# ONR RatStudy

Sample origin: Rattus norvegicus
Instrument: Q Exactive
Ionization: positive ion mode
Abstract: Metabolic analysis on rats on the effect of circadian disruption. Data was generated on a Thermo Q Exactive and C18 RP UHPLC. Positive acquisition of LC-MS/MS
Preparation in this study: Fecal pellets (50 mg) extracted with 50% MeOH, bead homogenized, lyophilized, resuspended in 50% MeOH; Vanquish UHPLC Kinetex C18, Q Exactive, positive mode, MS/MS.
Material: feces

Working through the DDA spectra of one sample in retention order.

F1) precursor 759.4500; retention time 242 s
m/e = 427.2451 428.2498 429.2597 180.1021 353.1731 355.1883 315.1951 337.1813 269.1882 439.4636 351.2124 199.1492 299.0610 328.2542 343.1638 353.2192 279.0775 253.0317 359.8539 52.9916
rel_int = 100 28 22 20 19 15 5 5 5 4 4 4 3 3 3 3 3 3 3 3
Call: Unassigned.

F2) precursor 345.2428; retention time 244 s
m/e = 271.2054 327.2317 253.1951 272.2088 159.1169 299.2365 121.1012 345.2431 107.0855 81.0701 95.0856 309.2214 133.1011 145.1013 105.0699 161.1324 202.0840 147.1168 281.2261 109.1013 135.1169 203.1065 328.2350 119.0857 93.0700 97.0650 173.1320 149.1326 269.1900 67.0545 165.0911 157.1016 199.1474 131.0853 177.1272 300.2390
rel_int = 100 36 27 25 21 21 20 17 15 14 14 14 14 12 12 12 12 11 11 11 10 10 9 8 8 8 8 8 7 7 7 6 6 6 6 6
annotation = [C19H27O+ loss of C3H6O2] [C22H31O2+ loss of H2O] [C19H25+ loss of C3H8O3] - [C12H15+ loss of C10H18O3] [C21H31O+ loss of CH2O2] - [C22H33O3+ precursor] [C8H11+] [C6H9+] [C7H11+] [C22H29O+ loss of 2 H2O] [C10H13+] [C11H13+] [C8H9+] [C12H17+ loss of C10H16O3] - [C11H15+ loss of C11H18O3] [C21H29+ loss of CH2O2 + H2O] [C8H13+] [C10H15+] [C13H15O2+ loss of C9H18O] - [C9H11+] [C7H9+] [C6H9O+] [C13H17+ loss of C9H16O3] [C11H17+ loss of C11H16O3] [C19H25O+ loss of C3H8O2] [C5H7+] [C10H13O2+ loss of C12H20O] [C12H13+ loss of C10H20O3] [C15H19+ loss of C7H14O3] [C10H11+] [C12H17O+ loss of C10H16O2] -
Call: Ion formula C22H33O3+; adduct and structure open. Likely class: Steroids and steroid derivatives.

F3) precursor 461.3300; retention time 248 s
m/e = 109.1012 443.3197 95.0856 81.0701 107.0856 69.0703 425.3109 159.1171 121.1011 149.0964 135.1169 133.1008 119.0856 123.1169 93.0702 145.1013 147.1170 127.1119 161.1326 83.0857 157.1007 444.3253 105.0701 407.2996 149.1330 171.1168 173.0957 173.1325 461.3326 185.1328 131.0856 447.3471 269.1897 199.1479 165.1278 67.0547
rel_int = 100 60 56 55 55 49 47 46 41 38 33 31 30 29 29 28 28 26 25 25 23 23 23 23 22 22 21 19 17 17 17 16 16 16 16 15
annotation = [C8H13+] - [C7H11+] [C6H9+] [C8H11+] [C5H9+] - [C12H15+] - [C10H13O+] [C10H15+] [C10H13+] [C9H11+] [C9H15+] [C7H9+] [C11H13+] [C11H15+] [C8H15O+] [C12H17+] [C6H11+] [C12H13+] - [C8H9+] - [C11H17+] [C13H15+] [C12H13O+] [C13H17+] - [C14H17+] [C10H11+] - [C19H25O+ loss of C9H20O4] [C15H19+] [C11H17O+] [C5H7+]
Call: Ion formula C28H45O5+; adduct and structure open.

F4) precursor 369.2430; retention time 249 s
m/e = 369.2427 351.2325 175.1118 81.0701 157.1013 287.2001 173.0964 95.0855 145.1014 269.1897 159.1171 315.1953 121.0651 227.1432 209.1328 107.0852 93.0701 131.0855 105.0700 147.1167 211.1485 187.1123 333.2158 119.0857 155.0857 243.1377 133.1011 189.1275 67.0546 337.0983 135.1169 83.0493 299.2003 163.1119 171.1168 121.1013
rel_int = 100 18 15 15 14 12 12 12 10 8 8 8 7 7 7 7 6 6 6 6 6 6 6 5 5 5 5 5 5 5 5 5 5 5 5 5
annotation = [C24H33O3+ precursor] [C24H31O2+ loss of H2O] [C12H15O+ loss of C12H18O2] [C6H9+] [C12H13+] [C19H27O2+ loss of C5H6O] [C12H13O+ loss of C12H20O2] [C7H11+] [C11H13+] [C19H25O+ loss of C5H8O2] [C12H15+] [C20H27O3+ loss of C4H6] [C8H9O+] [C16H19O+ loss of C8H14O2] [C16H17+ loss of C8H16O3] [C8H11+] [C7H9+] [C10H11+] [C8H9+] [C11H15+] [C16H19+ loss of C8H14O3] [C13H15O+ loss of C11H18O2] - [C9H11+] [C12H11+] [C16H19O2+ loss of C8H14O] [C10H13+] [C13H17O+ loss of C11H16O2] [C5H7+] - [C10H15+] [C5H7O+] [C20H27O2+ loss of C4H6O] [C11H15O+] [C13H15+ loss of C11H18O3] -
Call: Best ion formula, uncertain: C24H33O3+.

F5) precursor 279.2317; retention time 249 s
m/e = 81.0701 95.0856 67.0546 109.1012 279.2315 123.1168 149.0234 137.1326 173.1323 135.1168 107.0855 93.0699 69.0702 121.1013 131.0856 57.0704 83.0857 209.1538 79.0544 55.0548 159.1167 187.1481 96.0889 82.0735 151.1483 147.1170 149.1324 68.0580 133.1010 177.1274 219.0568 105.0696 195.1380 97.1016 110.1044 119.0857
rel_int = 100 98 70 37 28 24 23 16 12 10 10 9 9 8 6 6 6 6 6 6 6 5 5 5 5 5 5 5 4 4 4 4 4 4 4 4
annotation = [C6H9+ loss of C12H22O2] [C7H11+ loss of C11H20O2] [C5H7+] [C8H13+ loss of C10H18O2] [C18H31O2+ precursor] [C9H15+ loss of C9H16O2] - [C10H17+ loss of C8H14O2] - [C10H15+ loss of C8H16O2] [C8H11+ loss of C10H20O2] [C7H9+ loss of C11H22O2] [C5H9+] - [C10H11+ loss of C8H20O2] [C4H9+] [C6H11+ loss of C12H20O2] [C13H21O2+ loss of C5H10] [C6H7+] [C4H7+] - - - - [C11H19+ loss of C7H12O2] [C11H15+ loss of C7H16O2] [C11H17+ loss of C7H14O2] - [C10H13+ loss of C8H18O2] [C12H17O+ loss of C6H14O] - - - - - -
Call: Ion formula C18H31O2+; adduct and structure open.

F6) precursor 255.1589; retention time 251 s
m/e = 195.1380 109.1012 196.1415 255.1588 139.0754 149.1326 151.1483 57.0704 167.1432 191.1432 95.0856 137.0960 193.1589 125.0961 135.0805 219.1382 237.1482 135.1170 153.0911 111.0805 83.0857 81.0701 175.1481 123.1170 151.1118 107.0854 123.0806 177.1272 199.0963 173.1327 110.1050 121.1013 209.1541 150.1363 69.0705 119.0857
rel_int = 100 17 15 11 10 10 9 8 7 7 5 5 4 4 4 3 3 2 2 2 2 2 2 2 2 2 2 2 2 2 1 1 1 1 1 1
annotation = [C12H19O2+ loss of C2H4O2] [C8H13+ loss of C6H10O4] - [C14H23O4+ precursor] [C8H11O2+ loss of C6H12O2] [C11H17+ loss of C3H6O4] [C11H19+ loss of C3H4O4] [C4H9+ loss of C10H14O4] [C11H19O+ loss of C3H4O3] [C13H19O+ loss of CH2O2 + H2O] [C7H11+ loss of C7H12O4] [C9H13O+ loss of C5H10O3] [C13H21O+ loss of CH2O3] [C8H13O+ loss of C6H10O3] - - - - - - - - - - - - - - - - - - - - - -
Call: Ion formula C14H23O4+; adduct and structure open.

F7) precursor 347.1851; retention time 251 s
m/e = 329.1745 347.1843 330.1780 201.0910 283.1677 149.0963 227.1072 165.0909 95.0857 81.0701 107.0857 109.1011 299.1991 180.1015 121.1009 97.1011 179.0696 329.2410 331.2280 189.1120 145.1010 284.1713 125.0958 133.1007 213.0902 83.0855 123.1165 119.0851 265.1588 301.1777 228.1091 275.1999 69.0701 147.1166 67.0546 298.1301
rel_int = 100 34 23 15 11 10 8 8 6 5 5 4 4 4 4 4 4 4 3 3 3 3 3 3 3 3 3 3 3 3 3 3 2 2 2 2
annotation = [C20H25O4+ loss of H2O] [C20H27O5+ precursor] - [C13H13O2+ loss of C7H14O3] [C19H23O2+ loss of CH2O2 + H2O] [C10H13O+ loss of C10H14O4] [C15H15O2+ loss of C5H12O3] [C10H13O2+ loss of C10H14O3] [C7H11+] [C6H9+] [C8H11+] [C8H13+] - - - - - - - - - - - - - - - - - - - - - - - -
Call: Ion formula C20H27O5+; adduct and structure open. Likely class: Prenol lipids.

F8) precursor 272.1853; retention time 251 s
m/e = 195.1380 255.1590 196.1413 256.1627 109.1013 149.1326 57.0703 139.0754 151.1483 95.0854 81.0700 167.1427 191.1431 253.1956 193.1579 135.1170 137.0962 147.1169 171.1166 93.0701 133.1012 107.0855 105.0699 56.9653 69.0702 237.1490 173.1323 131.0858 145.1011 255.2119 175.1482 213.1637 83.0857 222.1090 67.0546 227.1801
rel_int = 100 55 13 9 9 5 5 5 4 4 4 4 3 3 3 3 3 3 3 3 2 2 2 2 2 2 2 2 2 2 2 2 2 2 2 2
annotation = [C12H19O2+ loss of C2H7NO2] [C14H23O4+ loss of NH3] - - [C8H13+ loss of C6H13NO4] [C11H17+ loss of C3H9NO4] [C4H9+] [C8H11O2+ loss of C6H15NO2] [C11H19+ loss of C3H7NO4] [C7H11+ loss of C7H15NO4] - - - - - - - - - - - - - - - - - - - - - - - - - -
Call: Ion formula C14H26NO4+; adduct and structure open.

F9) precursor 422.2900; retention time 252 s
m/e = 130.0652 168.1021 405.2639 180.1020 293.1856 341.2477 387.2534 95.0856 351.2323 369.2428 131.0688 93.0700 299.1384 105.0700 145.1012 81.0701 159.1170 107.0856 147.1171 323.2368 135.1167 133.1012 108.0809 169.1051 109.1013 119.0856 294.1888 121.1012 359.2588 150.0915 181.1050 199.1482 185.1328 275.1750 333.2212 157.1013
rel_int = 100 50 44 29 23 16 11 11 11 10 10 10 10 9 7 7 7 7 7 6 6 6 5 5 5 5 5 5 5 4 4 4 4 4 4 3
annotation = - [C9H14NO2+] [C24H37O5+ loss of NH3] [C10H14NO2+] - [C23H33O2+ loss of CH7NO3] [C24H35O4+ loss of H2O + NH3] [C7H11+] [C24H31O2+ loss of H9NO3] [C24H33O3+ loss of 2 H2O + NH3] - [C7H9+] - [C8H9+] [C11H13+] [C6H9+] [C12H15+] [C8H11+] [C11H15+] [C23H31O+ loss of CH9NO4] [C10H15+] [C10H13+] - - [C8H13+] [C9H11+] - - [C23H35O3+ loss of CH5NO2] [C9H12NO+] - - - - - -
Call: Ion formula C24H40NO5+; adduct and structure open.

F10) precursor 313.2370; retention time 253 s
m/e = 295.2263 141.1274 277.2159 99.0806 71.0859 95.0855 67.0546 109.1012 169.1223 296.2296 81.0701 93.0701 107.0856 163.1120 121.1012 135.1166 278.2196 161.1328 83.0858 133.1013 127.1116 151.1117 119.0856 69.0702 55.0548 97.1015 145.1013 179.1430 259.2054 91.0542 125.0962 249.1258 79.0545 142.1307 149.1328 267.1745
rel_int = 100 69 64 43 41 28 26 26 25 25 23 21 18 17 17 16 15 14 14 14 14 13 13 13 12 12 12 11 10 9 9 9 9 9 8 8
annotation = [C18H31O3+ loss of H2O] - [C18H29O2+ loss of 2 H2O] [C6H11O+] [C5H11+] [C7H11+] [C5H7+] [C8H13+] [C10H17O2+ loss of C8H16O2] - [C6H9+] [C7H9+] [C8H11+] [C11H15O+ loss of C7H18O3] - [C10H15+ loss of C8H18O4] - [C12H17+ loss of C6H16O4] [C6H11+] [C10H13+ loss of C8H20O4] [C8H15O+ loss of C10H18O3] [C10H15O+ loss of C8H18O3] [C9H11+ loss of C9H22O4] [C5H9+] [C4H7+] [C7H13+] [C11H13+ loss of C7H20O4] [C12H19O+ loss of C6H14O3] [C18H27O+ loss of 3 H2O] [C7H7+] [C8H13O+ loss of C10H20O3] - [C6H7+] - [C11H17+ loss of C7H16O4] -
Call: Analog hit: FA 18:2;O | [M+H]+ | delta +15.9949 | +O. 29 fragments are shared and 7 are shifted. Formula C18H32O4, [M+H]+. The formula is firmer than the structure.

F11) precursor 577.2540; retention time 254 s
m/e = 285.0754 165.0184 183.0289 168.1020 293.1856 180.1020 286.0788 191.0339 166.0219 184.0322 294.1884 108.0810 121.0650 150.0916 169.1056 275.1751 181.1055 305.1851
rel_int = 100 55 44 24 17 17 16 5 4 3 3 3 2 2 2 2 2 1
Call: No annotation.

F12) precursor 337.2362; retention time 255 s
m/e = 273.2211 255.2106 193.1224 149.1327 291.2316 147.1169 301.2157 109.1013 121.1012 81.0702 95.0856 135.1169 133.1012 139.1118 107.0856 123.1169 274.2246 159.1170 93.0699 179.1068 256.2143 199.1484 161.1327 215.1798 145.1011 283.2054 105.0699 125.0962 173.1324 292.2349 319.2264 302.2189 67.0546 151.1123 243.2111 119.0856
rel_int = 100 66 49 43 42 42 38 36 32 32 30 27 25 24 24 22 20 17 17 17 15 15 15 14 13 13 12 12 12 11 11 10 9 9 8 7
annotation = [C19H29O+ loss of CH2O2 + H2O] [C19H27+ loss of CH6O4] [C12H17O2+ loss of C8H16O2] [C11H17+ loss of C9H16O4] [C19H31O2+ loss of CH2O2] [C11H15+ loss of C9H18O4] [C20H29O2+ loss of 2 H2O] [C8H13+] - [C6H9+] [C7H11+] [C10H15+] [C10H13+] [C9H15O+ loss of C11H18O3] [C8H11+] [C9H15+] - [C12H15+ loss of C8H18O4] [C7H9+] - - - [C12H17+ loss of C8H16O4] - [C11H13+ loss of C9H20O4] [C20H27O+ loss of 3 H2O] [C8H9+] [C8H13O+] [C13H17+ loss of C7H16O4] - [C20H31O3+ loss of H2O] - [C5H7+] - - [C9H11+]
Call: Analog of 1-Naphthalenepentanoic acid, decahydro-5-(methoxycarbonyl)-beta,5,8a-trimethyl-2-methylene- (C=C1CCC2C(C)(C(=O)OC)CCCC2(C)C1CCC(C)CC(=O)O); mass difference -14.0157, -CH2. 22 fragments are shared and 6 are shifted. Formula C20H32O4, [M+H]+. Treat the relationship as a lead only.

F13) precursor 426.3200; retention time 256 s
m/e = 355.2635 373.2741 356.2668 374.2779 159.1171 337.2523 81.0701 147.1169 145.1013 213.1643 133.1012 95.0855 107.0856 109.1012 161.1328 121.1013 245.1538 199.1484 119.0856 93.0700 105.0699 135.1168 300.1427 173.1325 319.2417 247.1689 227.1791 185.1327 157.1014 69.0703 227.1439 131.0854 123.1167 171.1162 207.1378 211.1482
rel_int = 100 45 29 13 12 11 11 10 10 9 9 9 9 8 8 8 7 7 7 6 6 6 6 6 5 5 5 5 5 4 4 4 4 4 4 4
annotation = [C24H35O2+ loss of H9NO3] [C24H37O3+ loss of 2 H2O + NH3] - - [C12H15+] [C24H33O+ loss of H11NO4] [C6H9+] [C11H15+] [C11H13+] [C16H21+] [C10H13+] [C7H11+] [C8H11+] [C8H13+] [C12H17+] - - [C15H19+] [C9H11+] [C7H9+] [C8H9+] - - [C13H17+] - - [C17H23+ loss of C7H21NO5] [C14H17+] [C12H13+] - [C16H19O+ loss of C8H25NO4] [C10H11+] - [C13H15+] - [C16H19+]
Call: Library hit: cholic acid; C24H40O5; [M+NH4]+; CC(CCC(=O)O)C1CCC2C3C(O)CC4CC(O)CCC4(C)C3CC(O)C12C.

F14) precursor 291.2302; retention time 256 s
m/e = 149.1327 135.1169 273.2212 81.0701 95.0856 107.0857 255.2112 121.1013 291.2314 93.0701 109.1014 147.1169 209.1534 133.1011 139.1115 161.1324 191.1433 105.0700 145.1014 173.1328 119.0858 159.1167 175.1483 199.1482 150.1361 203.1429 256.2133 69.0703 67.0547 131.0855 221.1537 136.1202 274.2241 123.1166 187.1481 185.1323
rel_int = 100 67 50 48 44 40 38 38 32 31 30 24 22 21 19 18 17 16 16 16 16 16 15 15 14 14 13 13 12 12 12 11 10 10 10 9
annotation = [C11H17+ loss of C8H14O2] [C10H15+ loss of C9H16O2] [C19H29O+ loss of H2O] [C6H9+] [C7H11+ loss of C12H20O2] [C8H11+ loss of C11H20O2] [C19H27+ loss of 2 H2O] - [C19H31O2+ precursor] [C7H9+ loss of C12H22O2] [C8H13+ loss of C11H18O2] [C11H15+ loss of C8H16O2] [C13H21O2+ loss of C6H10] [C10H13+ loss of C9H18O2] [C9H15O+ loss of C10H16O] [C12H17+ loss of C7H14O2] [C13H19O+ loss of C6H12O] [C8H9+ loss of C11H22O2] [C11H13+ loss of C8H18O2] [C13H17+ loss of C6H14O2] [C9H11+ loss of C10H20O2] [C12H15+ loss of C7H16O2] [C13H19+ loss of C6H12O2] - - [C14H19O+ loss of C5H12O] - [C5H9+] [C5H7+] [C10H11+ loss of C9H20O2] [C14H21O2+ loss of C5H10] - - [C9H15+ loss of C10H16O2] [C14H19+ loss of C5H12O2] -
Call: Ion formula C19H31O2+; adduct and structure open.

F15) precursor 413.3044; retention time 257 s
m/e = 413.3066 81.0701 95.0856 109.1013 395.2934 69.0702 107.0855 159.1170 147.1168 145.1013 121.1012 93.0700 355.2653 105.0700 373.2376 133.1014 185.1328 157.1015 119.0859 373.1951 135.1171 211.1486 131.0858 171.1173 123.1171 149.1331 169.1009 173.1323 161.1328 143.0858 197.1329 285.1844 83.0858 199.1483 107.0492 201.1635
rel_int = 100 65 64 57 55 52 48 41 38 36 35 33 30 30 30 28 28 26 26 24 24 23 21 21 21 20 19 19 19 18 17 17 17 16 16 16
annotation = [C27H41O3+ precursor] [C6H9+] [C7H11+] [C8H13+] [C27H39O2+ loss of H2O] - [C8H11+] [C12H15+] [C11H15+] [C11H13+] - [C7H9+] - [C8H9+] - [C10H13+] [C14H17+] [C12H13+] [C9H11+] - [C10H15+] [C16H19+] [C10H11+] [C13H15+] - [C11H17+] [C13H13+] [C13H17+] [C12H17+] [C11H11+] [C15H17+] - - [C15H19+] - [C15H21+]
Call: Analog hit: 9-acetyl-17-hydroxy-10,14-dimethyl-20-oxahexacyclo[11.9.0.0<2,10>.0<4,9>.0<14, 19>.0<19,21>]docosane | CC(=O)C12CCCCC1CC1C3CC4OC45CC(O)CCC5(C)C3CCC12C | [M+H-H2O]+ | delta +44.0262 | +C2H4O. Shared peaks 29, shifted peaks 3. That gives C27H41O3+. The formula is firmer than the structure.

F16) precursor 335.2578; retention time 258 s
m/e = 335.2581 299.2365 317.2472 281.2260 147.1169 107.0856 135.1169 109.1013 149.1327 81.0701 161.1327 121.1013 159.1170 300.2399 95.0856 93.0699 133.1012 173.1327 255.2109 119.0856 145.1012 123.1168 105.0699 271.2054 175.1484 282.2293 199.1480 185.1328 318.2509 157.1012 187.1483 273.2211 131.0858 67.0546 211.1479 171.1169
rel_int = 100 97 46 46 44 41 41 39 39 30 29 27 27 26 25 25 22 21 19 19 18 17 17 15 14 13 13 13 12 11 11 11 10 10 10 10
annotation = [C21H35O3+ precursor] [C21H31O+ loss of 2 H2O] [C21H33O2+ loss of H2O] [C21H29+ loss of 3 H2O] [C11H15+ loss of C10H20O3] [C8H11+] [C10H15+] [C8H13+] [C11H17+ loss of C10H18O3] - [C12H17+ loss of C9H18O3] - [C12H15+ loss of C9H20O3] - [C7H11+] - [C10H13+] [C13H17+ loss of C8H18O3] [C19H27+ loss of C2H8O3] [C9H11+] [C11H13+ loss of C10H22O3] [C9H15+] [C8H9+] - [C13H19+ loss of C8H16O3] - - - - [C12H13+ loss of C9H22O3] [C14H19+ loss of C7H16O3] - [C10H11+] - - [C13H15+ loss of C8H20O3]
Call: C21H34O3, [M+H]+: 11-Keto-pregnanediol or an isomer (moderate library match). CC(O)C1CCC2C3CCC4CC(O)CCC4(C)C3C(=O)CC12C

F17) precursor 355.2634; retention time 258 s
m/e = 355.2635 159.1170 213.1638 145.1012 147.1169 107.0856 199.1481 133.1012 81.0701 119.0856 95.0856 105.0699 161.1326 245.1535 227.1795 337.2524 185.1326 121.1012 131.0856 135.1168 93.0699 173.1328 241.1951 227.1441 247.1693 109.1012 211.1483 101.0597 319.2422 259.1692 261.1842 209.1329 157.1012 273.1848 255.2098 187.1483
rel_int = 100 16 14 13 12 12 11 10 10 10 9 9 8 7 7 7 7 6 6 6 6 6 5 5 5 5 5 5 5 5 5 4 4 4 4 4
annotation = [C24H35O2+ precursor] [C12H15+ loss of C12H20O2] [C16H21+ loss of C8H14O2] [C11H13+] [C11H15+] [C8H11+] [C15H19+ loss of C9H16O2] [C10H13+] [C6H9+] [C9H11+] [C7H11+] [C8H9+] [C12H17+ loss of C12H18O2] [C16H21O2+ loss of C8H14] [C17H23+ loss of C7H12O2] [C24H33O+ loss of H2O] [C14H17+ loss of C10H18O2] - [C10H11+] [C10H15+] [C7H9+] [C13H17+ loss of C11H18O2] [C18H25+ loss of C6H10O2] [C16H19O+ loss of C8H16O] [C16H23O2+ loss of C8H12] [C8H13+] [C16H19+ loss of C8H16O2] [C5H9O2+] [C24H31+ loss of 2 H2O] [C17H23O2+ loss of C7H12] [C17H25O2+ loss of C7H10] [C16H17+ loss of C8H18O2] [C12H13+ loss of C12H22O2] [C18H25O2+ loss of C6H10] [C19H27+ loss of C5H8O2] [C14H19+ loss of C10H16O2]
Call: Ion formula C24H35O2+; adduct and structure open. Possibly formed in the source.

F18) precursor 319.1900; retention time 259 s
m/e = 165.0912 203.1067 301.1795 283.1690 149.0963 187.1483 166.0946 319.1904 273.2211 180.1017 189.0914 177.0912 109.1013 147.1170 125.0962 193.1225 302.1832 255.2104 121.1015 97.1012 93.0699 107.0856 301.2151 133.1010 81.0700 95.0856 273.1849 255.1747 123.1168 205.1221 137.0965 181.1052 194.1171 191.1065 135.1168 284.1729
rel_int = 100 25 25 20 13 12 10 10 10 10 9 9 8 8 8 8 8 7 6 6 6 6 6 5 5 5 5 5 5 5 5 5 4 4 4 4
annotation = [C10H13O2+ loss of C9H14O2] [C13H15O2+ loss of C6H12O2] [C19H25O3+ loss of H2O] [C19H23O2+ loss of 2 H2O] [C10H13O+ loss of C9H14O3] [C14H19+ loss of C5H8O4] - [C19H27O4+ precursor] - - [C12H13O2+ loss of C7H14O2] [C11H13O2+ loss of C8H14O2] [C8H13+] [C11H15+ loss of C8H12O4] [C8H13O+ loss of C11H14O3] [C12H17O2+ loss of C7H10O2] - - - [C7H13+] [C7H9+] [C8H11+] - [C10H13+ loss of C9H14O4] [C6H9+] [C7H11+] [C18H25O2+ loss of CH2O2] [C18H23O+ loss of CH2O2 + H2O] [C9H15+ loss of C10H12O4] [C13H17O2+ loss of C6H10O2] [C9H13O+ loss of C10H14O3] - - [C12H15O2+ loss of C7H12O2] [C10H15+ loss of C9H12O4] -
Call: Ion formula C19H27O4+; adduct and structure open.
